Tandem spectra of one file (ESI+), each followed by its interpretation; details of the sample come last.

{"title": "S1", "charge_state": "1+", "selected_ion_mz": 799.4467, "mz": [69.071, 85.029, 97.029, 109.029, 109.065, 115.076, 127.039, 143.085, 145.050, 145.101, 147.117, 159.117, 161.133, 167.107, 187.060, 205.070, 243.211, 253.195, 271.205, 283.241, 289.216, 397.309, 415.321, 451.269, 493.279, 595.385, 637.394, 799.445], "intensity": [65, 165, 175, 97, 44, 202, 239, 57, 218, 64, 251, 50, 44, 63, 135, 290, 139, 726, 999, 51, 573, 56, 60, 481, 456, 72, 102, 58], "label": ["C5H9+", "C4H5O2+", "C5H5O2+", "C6H5O2+", "C7H9O+", "C6H11O2+", "", "C11H11+", "C6H9O4+", "C11H13+", "C11H15+", "C12H15+", "C12H17+", "C10H15O2+", "C8H11O5+", "C8H13O6+", "C18H27+", "C19H25+", "C19H27O+", "C21H31+", "C19H29O2+", "C27H41O2+", "C27H43O3+", "C25H39O7+", "C27H41O8+", "C33H55O9+", "C35H57O10+", "C41H67O15+ (precursor)"]}
Interpretation: Ion C41H67O15+, likely [M+H]+ of C41H66O15; structure open. Class: Steroids and steroid derivatives. Elutes at 309 s.

{"title": "S2", "charge_state": "1+", "selected_ion_mz": 741.4415, "mz": [57.034, 69.071, 73.029, 75.045, 85.029, 109.065, 115.076, 129.055, 143.086, 145.050, 145.101, 147.117, 167.107, 243.211, 253.195, 255.211, 269.191, 271.206, 273.221, 283.243, 289.216, 379.298, 397.310, 415.321, 435.274, 451.269, 595.384, 741.443], "intensity": [67, 56, 60, 542, 181, 236, 145, 68, 43, 47, 49, 161, 310, 131, 560, 95, 41, 747, 91, 64, 448, 72, 108, 99, 145, 999, 259, 50], "label": ["C3H5O+", "C5H9+", "C3H5O2+", "C3H7O2+", "C4H5O2+", "C7H9O+", "C6H11O2+", "C6H9O3+", "C11H11+", "C6H9O4+", "C11H13+", "C11H15+", "C10H15O2+", "C18H27+", "C19H25+", "C19H27+", "C19H25O+", "C19H27O+", "C19H29O+", "C21H31+", "C19H29O2+", "C27H39O+", "C27H41O2+", "C27H43O3+", "C25H39O6+", "C25H39O7+", "C33H55O9+", "C39H65O13+ (precursor)"]}
Interpretation: Ion C39H65O13+, likely [M+H]+ of C39H64O13; structure open. Elutes at 314 s.

{"title": "S3", "charge_state": "1+", "selected_ion_mz": 415.3207, "mz": [69.071, 81.070, 95.086, 107.086, 109.102, 139.076, 145.101, 147.117, 155.085, 157.101, 159.117, 173.096, 175.112, 209.133, 225.164, 249.163, 250.172, 251.179, 253.159, 267.174, 269.190, 271.205, 285.185, 287.200, 361.289, 379.299, 397.310, 415.320], "intensity": [61, 94, 60, 55, 51, 62, 67, 86, 85, 121, 72, 46, 61, 79, 53, 77, 227, 400, 53, 165, 943, 93, 203, 999, 130, 640, 686, 401], "label": ["C5H9+", "C6H9+", "C7H11+", "C8H11+", "C8H13+", "C8H11O2+", "C11H13+", "C11H15+", "C12H11+", "C12H13+", "C12H15+", "C12H13O+", "C12H15O+", "C16H17+", "C17H21+", "", "", "", "", "", "C19H25O+", "C19H27O+", "C19H25O2+", "C19H27O2+", "C27H37+ (3 H2O lost)", "C27H39O+ (2 H2O lost)", "C27H41O2+ (H2O lost)", "C27H43O3+ (precursor)"]}
Interpretation: The ion is C27H43O3+. Elutes at 319 s.

{"title": "S4", "charge_state": "1+", "selected_ion_mz": 559.3630, "mz": [61.029, 69.071, 85.029, 91.039, 95.086, 155.086, 157.101, 195.116, 207.117, 209.133, 211.148, 235.148, 237.164, 249.164, 251.179, 253.159, 253.194, 267.175, 269.190, 279.210, 361.289, 363.304, 379.299, 397.310, 497.309, 523.341, 541.354, 559.363], "intensity": [60, 56, 78, 95, 68, 79, 57, 57, 94, 76, 81, 81, 58, 135, 251, 60, 63, 140, 214, 55, 306, 121, 999, 274, 100, 102, 191, 273], "label": ["C2H5O2+", "C5H9+", "C4H5O2+", "C3H7O3+", "C7H11+", "C12H11+", "C12H13+", "C15H15+", "C16H15+", "C16H17+", "C16H19+", "C18H19+", "C18H21+", "C19H21+", "C19H23+", "C18H21O+", "C19H25+", "C19H23O+", "C19H25O+", "C21H27+", "C27H37+", "C27H39+", "C27H39O+", "C27H41O2+", "", "C33H47O5+ (2 H2O lost)", "C33H49O6+ (H2O lost)", "C33H51O7+ (precursor)"]}
Interpretation: The ion is C33H51O7+. Elutes at 320 s.

{"title": "S5", "charge_state": "1+", "selected_ion_mz": 832.4688, "mz": [85.029, 85.065, 127.039, 147.117, 163.112, 181.122, 187.060, 243.211, 253.195, 271.206, 289.216, 395.294, 413.305, 451.269, 575.358, 593.368], "intensity": [38, 35, 42, 61, 85, 61, 41, 42, 201, 313, 194, 40, 54, 999, 57, 304], "label": ["", "", "", "C11H15+", "C11H15O+", "C11H17O2+", "C8H11O5+", "C18H27+", "C19H25+", "C19H27O+", "C19H29O2+", "C27H39O2+", "C27H41O3+", "C25H39O7+", "C33H51O8+", "C33H53O9+"]}
Interpretation: Ion C41H70NO16+, likely [M+NH4]+ of C41H66O16; structure open. Elutes at 320 s.

{"title": "S6", "charge_state": "1+", "selected_ion_mz": 451.2693, "mz": [81.070, 85.029, 95.086, 97.029, 107.086, 109.101, 121.102, 127.039, 133.101, 135.117, 143.086, 145.050, 145.101, 147.117, 149.133, 157.101, 159.117, 161.132, 171.116, 173.133, 197.132, 201.163, 211.148, 243.211, 253.195, 271.206, 289.216, 451.269], "intensity": [52, 295, 82, 83, 66, 57, 70, 150, 65, 74, 108, 103, 168, 355, 73, 101, 104, 130, 87, 67, 55, 67, 47, 354, 999, 788, 364, 527], "label": ["C6H9+", "C4H5O2+", "C7H11+", "C5H5O2+", "C8H11+", "C8H13+", "C9H13+", "", "C10H13+", "C10H15+", "C11H11+", "C6H9O4+", "C11H13+", "C11H15+", "C11H17+", "C12H13+", "C12H15+", "C12H17+", "C13H15+", "C13H17+", "C15H17+", "C15H21+", "C16H19+", "C18H27+", "C19H25+", "C19H27O+", "C19H29O2+", "C25H39O7+ (precursor)"]}
Interpretation: Tentative composition C25H39O7+. Possibly formed in the source. Possibly an in-source product of S5. Elutes at 323 s.

{"title": "S7", "charge_state": "1+", "selected_ion_mz": 737.4106, "mz": [85.029, 127.039, 145.050, 167.107, 251.179, 252.187, 253.196, 269.190, 281.226, 377.283, 395.295, 413.305, 431.242, 575.359], "intensity": [108, 41, 33, 31, 999, 46, 67, 465, 46, 32, 99, 46, 74, 86], "label": ["C4H5O2+", "", "", "", "C19H23+", "", "C19H25+", "C19H25O+", "C21H29+", "", "C27H39O2+", "C27H41O3+", "C25H35O6+", "C33H51O8+"]}
Interpretation: The ion is C39H61O13+. Class: Steroids and steroid derivatives. Elutes at 324 s.

{"title": "S8", "charge_state": "1+", "selected_ion_mz": 773.4304, "mz": [85.029, 113.060, 127.039, 143.086, 143.107, 145.050, 147.117, 243.211, 253.195, 271.206, 283.241, 289.216, 395.294, 413.306, 431.315, 433.258, 449.326, 451.269, 535.326, 593.368, 611.379], "intensity": [102, 34, 49, 36, 51, 58, 124, 72, 449, 673, 33, 405, 85, 115, 79, 43, 38, 999, 86, 355, 472], "label": ["C4H5O2+", "", "", "", "C8H15O2+", "C6H9O4+", "C11H15+", "C18H27+", "C19H25+", "C19H27O+", "", "C19H29O2+", "C27H39O2+", "C27H41O3+", "C27H43O4+", "C25H37O6+", "", "C25H39O7+", "C30H47O8+", "C33H53O9+", "C33H55O10+"]}
Interpretation: Ion C39H65O15+, likely [M+H]+ of C39H64O15; structure open. Elutes at 327 s.

{"title": "S9", "charge_state": "1+", "selected_ion_mz": 611.3790, "mz": [85.029, 85.065, 113.060, 127.039, 143.086, 145.050, 145.101, 147.117, 159.117, 161.132, 243.211, 253.195, 271.205, 289.216, 395.294, 413.305, 431.316, 433.258, 449.326, 451.269, 535.325, 593.368, 611.378], "intensity": [87, 38, 46, 40, 49, 38, 34, 147, 35, 38, 134, 536, 685, 468, 64, 52, 39, 41, 48, 999, 70, 254, 182], "label": ["C4H5O2+", "", "C6H9O2+", "", "C11H11+", "", "", "C11H15+", "", "", "C18H27+", "C19H25+", "C19H27O+", "C19H29O2+", "", "C27H41O3+", "", "C25H37O6+", "C27H45O5+", "C25H39O7+", "C30H47O8+ (C3H8O2 lost)", "C33H53O9+ (H2O lost)", "C33H55O10+ (precursor)"]}
Interpretation: Ion C33H55O10+, likely [M+H]+ of C33H54O10; structure open. Elutes at 328 s.

{"title": "S10", "charge_state": "1+", "selected_ion_mz": 1019.5417, "mz": [71.050, 73.029, 85.029, 97.029, 109.065, 111.044, 115.039, 115.076, 127.039, 129.055, 145.050, 147.065, 167.107, 225.076, 255.211, 273.221, 399.325, 417.336, 419.280, 435.274, 857.489], "intensity": [105, 38, 323, 59, 34, 30, 44, 61, 41, 234, 44, 114, 45, 42, 459, 999, 41, 112, 51, 57, 78], "label": ["C4H7O+", "", "C4H5O2+", "C5H5O2+", "", "", "C5H7O3+", "C6H11O2+", "", "C6H9O3+", "C6H9O4+", "C6H11O4+", "C10H15O2+", "C11H13O5+", "C19H27+", "C19H29O+", "C27H43O2+", "C27H45O3+", "C25H39O5+", "C25H39O6+", "C44H73O16+"]}
Interpretation: The ion is C50H83O21+. Elutes at 328 s.

{"title": "S11", "charge_state": "1+", "selected_ion_mz": 433.2589, "mz": [85.029, 127.039, 147.116, 159.117, 171.116, 173.132, 251.180, 253.195, 271.205, 289.216, 415.247, 433.259], "intensity": [92, 32, 64, 36, 55, 40, 65, 999, 242, 64, 36, 513], "label": ["C4H5O2+", "", "C11H15+", "", "C13H15+", "C13H17+", "C19H23+", "C19H25+", "C19H27O+", "C19H29O2+", "", "C25H37O6+ (precursor)"]}
Interpretation: The ion is C25H37O6+. Possibly formed in the source. Elutes at 333 s.

{"title": "S12", "charge_state": "1+", "selected_ion_mz": 932.5222, "mz": [141.055, 147.117, 159.065, 251.179, 253.195, 269.190, 271.205, 283.242, 285.097, 289.217, 303.108, 379.299, 397.310, 415.321, 555.293, 573.305, 591.316, 717.419, 735.431, 897.484], "intensity": [153, 91, 351, 31, 887, 51, 552, 39, 136, 126, 126, 32, 124, 175, 127, 692, 999, 269, 222, 308], "label": ["C7H9O3+", "C11H15+", "C7H11O4+", "", "C19H25+", "C19H25O+", "C19H27O+", "", "C13H17O7+", "C19H29O2+", "C13H19O8+", "", "C27H41O2+", "C27H43O3+", "", "", "C32H47O10+", "", "C40H63O12+", "C46H73O17+ (H2O + NH3 lost)"]}
Interpretation: Ion C46H78NO18+, likely [M+NH4]+ of C46H74O18; structure open. Elutes at 335 s.

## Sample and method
Species: Cordyline fruticosa
MS platform: Orbitrap Fusion
Material: leaf
Setting: botanical garden, adult live plants
Data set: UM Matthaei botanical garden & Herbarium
